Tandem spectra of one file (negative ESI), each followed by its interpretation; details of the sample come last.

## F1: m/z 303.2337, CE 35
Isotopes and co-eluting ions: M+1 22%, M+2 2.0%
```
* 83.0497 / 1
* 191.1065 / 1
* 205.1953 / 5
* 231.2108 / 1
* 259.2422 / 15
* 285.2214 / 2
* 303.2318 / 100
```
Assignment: Peaks explained: 285.2214 C20H29O-, 259.2422 C19H31-, 205.1953 C15H25-. Tentative: FA 20:4 (C20H32O2, [M-H]-). tR 595 s.

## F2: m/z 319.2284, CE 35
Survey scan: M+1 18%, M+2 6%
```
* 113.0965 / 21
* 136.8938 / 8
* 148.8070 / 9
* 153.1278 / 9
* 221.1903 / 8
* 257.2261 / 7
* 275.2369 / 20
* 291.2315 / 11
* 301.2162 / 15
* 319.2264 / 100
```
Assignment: Fragments: 301.2162 C20H29O2-, 291.2315 C19H31O2-, 275.2369 C19H31O-, 113.0965 C7H13O-. Likely formula C20H32O3 ([M-H]-, ion C20H31O3-). (p = 0.95). tR 597 s.

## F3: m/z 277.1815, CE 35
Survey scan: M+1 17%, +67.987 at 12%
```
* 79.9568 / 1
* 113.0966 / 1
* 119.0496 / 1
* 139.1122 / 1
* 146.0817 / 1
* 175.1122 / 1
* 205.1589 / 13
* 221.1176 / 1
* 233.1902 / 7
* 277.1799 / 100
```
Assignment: Main product ions: 233.1902 C16H25O-, 221.1176 C13H17O3-, 205.1589 C14H21O-, 139.1122 C9H15O-, 119.0496 C8H7O-, 113.0966 C7H13O-. The ion is C17H25O3-. (p = 1.00). tR 601 s.

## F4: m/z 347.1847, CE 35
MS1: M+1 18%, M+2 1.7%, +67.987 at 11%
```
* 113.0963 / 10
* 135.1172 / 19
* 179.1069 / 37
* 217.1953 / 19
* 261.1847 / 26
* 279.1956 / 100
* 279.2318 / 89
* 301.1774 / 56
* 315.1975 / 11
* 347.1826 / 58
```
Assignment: The ion is C18H28NaO5-. Class: Fatty Acyls. Another ion of the same compound would help confirm this. (p = 0.98). tR 606 s.

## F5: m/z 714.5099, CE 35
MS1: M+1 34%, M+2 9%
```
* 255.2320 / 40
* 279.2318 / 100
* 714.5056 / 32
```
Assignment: Fragments: 279.2318 C18H31O2-, 255.2320 C16H31O2-. phosphatidylethanolamine; PE 16:0_18:2; C39H74NO8P; [M-H]-. Chain lengths come from the fragments; sn-positions and double-bond positions are open. tR 607 s.

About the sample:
Species: Homo sapiens
MS platform: Thermo Fusion Tribrid Orbitrap
Study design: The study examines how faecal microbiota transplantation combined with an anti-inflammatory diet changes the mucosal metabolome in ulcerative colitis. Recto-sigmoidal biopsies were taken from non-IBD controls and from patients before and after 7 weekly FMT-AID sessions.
Sample: treatment: after FMT-AID; clinical group: ulcerative colitis; material: colon biopsy; sample source: Biopsy; chromatography: Reversed phase; ACQUITY UPLC CSH C18 (100 x 1 mm, 1.7 um)
Data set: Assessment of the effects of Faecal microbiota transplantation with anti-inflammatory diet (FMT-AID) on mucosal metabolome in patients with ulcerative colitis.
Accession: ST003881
